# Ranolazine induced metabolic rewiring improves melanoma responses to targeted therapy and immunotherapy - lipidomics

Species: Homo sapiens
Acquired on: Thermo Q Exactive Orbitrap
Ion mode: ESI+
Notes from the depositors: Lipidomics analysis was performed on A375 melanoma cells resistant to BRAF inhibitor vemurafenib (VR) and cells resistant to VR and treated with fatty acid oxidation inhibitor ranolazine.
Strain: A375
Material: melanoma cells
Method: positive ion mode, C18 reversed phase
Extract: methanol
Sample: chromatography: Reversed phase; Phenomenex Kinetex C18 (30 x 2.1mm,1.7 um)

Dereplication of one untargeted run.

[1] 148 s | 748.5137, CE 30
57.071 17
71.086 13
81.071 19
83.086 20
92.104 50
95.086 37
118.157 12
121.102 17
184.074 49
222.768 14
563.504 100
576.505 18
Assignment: [M+H]+ of PS 33:1, C39H74NO10P (rule-based lipid annotation).
Fragment ions: 57.071 C4H9+; 71.086 C5H11+; 81.071 C6H9+; 83.086 C6H11+; 95.086 C7H11+; 121.102 C9H13+

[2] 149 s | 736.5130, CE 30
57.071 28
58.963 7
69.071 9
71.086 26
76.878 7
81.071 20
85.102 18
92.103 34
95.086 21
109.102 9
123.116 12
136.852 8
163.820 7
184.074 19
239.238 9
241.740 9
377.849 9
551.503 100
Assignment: PS 32:0, C38H74NO10P, [M+H]+; phosphatidylserine by its class-specific fragments.
Fragment ions: 57.071 C4H9+; 69.071 C5H9+; 71.086 C5H11+; 81.071 C6H9+; 85.102 C6H13+; 95.086 C7H11+; 109.102 C8H13+; 239.238 C16H31O+

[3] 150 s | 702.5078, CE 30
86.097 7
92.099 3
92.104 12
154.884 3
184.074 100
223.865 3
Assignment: Level 3: PC 30:2 | C38H72NO8P | [M+H]+.
Fragment ions: 86.097 C5H12N+; 184.074 C5H15NO4P+

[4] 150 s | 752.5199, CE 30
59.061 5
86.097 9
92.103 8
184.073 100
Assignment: Lipid: PC 34:5 (C42H74NO8P, [M+H]+).
Fragment ions: 86.097 C5H12N+; 184.073 C5H15NO4P+

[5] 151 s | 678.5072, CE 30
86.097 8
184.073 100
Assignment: Lipid: PC 28:0 (C36H72NO8P, [M+H]+).
Fragment ions: 86.097 C5H12N+; 184.073 C5H15NO4P+

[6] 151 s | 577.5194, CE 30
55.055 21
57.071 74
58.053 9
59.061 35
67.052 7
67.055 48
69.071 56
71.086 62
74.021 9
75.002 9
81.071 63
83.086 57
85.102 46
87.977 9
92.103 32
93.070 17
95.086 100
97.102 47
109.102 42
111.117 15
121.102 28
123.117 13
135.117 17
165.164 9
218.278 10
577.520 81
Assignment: Ion formula probably C37H69O4+.
Fragment ions: 55.055 C4H7+; 57.071 C4H9+; 67.055 C5H7+; 69.071 C5H9+; 71.086 C5H11+; 81.071 C6H9+; 83.086 C6H11+; 85.102 C6H13+; 93.070 C7H9+; 95.086 C7H11+; 97.102 C7H13+; 109.102 C8H13+; 111.117 C8H15+; 121.102 C9H13+; 123.117 C9H15+; 135.117 C10H15+; 165.164 C12H21+; 577.520 precursor

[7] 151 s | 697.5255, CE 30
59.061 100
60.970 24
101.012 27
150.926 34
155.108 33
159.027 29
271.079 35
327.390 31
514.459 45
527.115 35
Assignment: The ion is C37H75N2NaO6P+. Another ion of the same compound would help confirm this. Estimated probability 0.98.
Fragment ions: 59.061 C2H7N2+; 155.108 C9H15O2+

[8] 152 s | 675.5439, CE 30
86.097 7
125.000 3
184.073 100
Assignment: SM 32:1;O2, C37H75N2O6P, [M+H]+; sphingomyelin by its class-specific fragments.
Fragment ions: 86.097 C5H12N+; 184.073 C5H15NO4P+

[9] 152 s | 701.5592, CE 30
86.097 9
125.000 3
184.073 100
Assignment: SM 34:2;O2, C39H77N2O6P, [M+H]+; sphingomyelin by its class-specific fragments.
Fragment ions: 86.097 C5H12N+; 184.073 C5H15NO4P+

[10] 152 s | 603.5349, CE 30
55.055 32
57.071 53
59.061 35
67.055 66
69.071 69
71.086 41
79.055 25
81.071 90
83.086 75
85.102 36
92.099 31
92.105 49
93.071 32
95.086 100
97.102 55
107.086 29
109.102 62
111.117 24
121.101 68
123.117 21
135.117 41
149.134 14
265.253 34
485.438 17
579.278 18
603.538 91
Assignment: C39H71O4+; most likely C39H72O5 as [M+H-H2O]+. No structure assigned. Class: Glycerolipids. Estimated probability 0.93.
Fragment ions: 55.055 C4H7+; 57.071 C4H9+; 67.055 C5H7+; 69.071 C5H9+; 71.086 C5H11+; 79.055 C6H7+; 81.071 C6H9+; 83.086 C6H11+; 85.102 C6H13+; 93.071 C7H9+; 95.086 C7H11+; 97.102 C7H13+; 107.086 C8H11+; 109.102 C8H13+; 111.117 C8H15+; 121.101 C9H13+; 123.117 C9H15+; 135.117 C10H15+; 149.134 C11H17+; 485.438 C33H57O2+; 603.538 precursor

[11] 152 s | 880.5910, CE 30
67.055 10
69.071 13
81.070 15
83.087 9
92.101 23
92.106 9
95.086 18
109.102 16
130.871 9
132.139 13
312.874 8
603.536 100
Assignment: The ion is C45H87NO13P+. Estimated probability 0.97.
Fragment ions: 67.055 C5H7+; 69.071 C5H9+; 81.070 C6H9+; 83.087 C6H11+; 95.086 C7H11+; 109.102 C8H13+; 603.536 C39H71O4+

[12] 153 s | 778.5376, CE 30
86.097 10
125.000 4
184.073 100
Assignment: PC 36:6, C44H76NO8P, [M+H]+; phosphatidylcholine by its class-specific fragments.
Fragment ions: 86.097 C5H12N+; 184.073 C5H15NO4P+

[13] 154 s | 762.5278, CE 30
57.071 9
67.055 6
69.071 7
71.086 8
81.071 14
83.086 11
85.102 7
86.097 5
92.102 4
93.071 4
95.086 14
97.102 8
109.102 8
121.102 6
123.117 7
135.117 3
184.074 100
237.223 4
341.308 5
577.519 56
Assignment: phosphatidylserine; PS 34:1; C40H76NO10P; [M+H]+. Sum composition; the individual chains are not resolved.
Fragment ions: 57.071 C4H9+; 67.055 C5H7+; 69.071 C5H9+; 71.086 C5H11+; 81.071 C6H9+; 83.086 C6H11+; 85.102 C6H13+; 93.071 C7H9+; 95.086 C7H11+; 97.102 C7H13+; 109.102 C8H13+; 121.102 C9H13+; 123.117 C9H15+; 237.223 C16H29O+; 341.308 C21H41O3+

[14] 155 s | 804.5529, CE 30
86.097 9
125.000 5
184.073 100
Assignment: [M+H]+ of PC 38:7, C46H78NO8P (rule-based lipid annotation).
Fragment ions: 86.097 C5H12N+; 125.000 C2H6O4P+; 184.073 C5H15NO4P+

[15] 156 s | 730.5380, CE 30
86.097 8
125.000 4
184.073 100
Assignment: The ion is C40H77NO8P+. Class: Glycerophospholipids. Estimated probability 1.00.
Fragment ions: 86.097 C5H12N+; 184.073 C5H15NO4P+

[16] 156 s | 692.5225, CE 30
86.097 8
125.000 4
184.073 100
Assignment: phosphatidylcholine; PC 29:0; C37H74NO8P; [M+H]+.
Fragment ions: 86.097 C5H12N+; 184.073 C5H15NO4P+

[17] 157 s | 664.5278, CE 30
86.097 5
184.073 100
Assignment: ether phosphatidylcholine; PC O-28:0; C36H74NO7P; [M+H]+.
Fragment ions: 86.097 C5H12N+; 184.073 C5H15NO4P+

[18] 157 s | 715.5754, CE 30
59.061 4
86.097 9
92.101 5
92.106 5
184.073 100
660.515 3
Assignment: Fragments are those of a sphingomyelin. Mass fits SM 35:2;O2, C40H79N2O6P, as [M+H]+.
Fragment ions: 59.061 C2H7N2+; 86.097 C5H12N+; 184.073 C5H15NO4P+

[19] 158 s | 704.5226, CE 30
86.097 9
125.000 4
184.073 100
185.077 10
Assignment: Fragments are those of a phosphatidylcholine. Mass fits PC 30:1, C38H74NO8P, as [M+H]+.
Fragment ions: 86.097 C5H12N+; 125.000 C2H6O4P+; 184.073 C5H15NO4P+

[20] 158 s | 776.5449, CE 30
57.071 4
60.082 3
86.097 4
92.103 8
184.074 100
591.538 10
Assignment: C41H79NO10P+; most likely C41H78NO10P as [M+H]+. No structure assigned. Class: Glycerophospholipids. Estimated probability 0.95.
Fragment ions: 86.097 C5H12N+; 184.074 C5H15NO4P+; 591.538 C38H71O4+
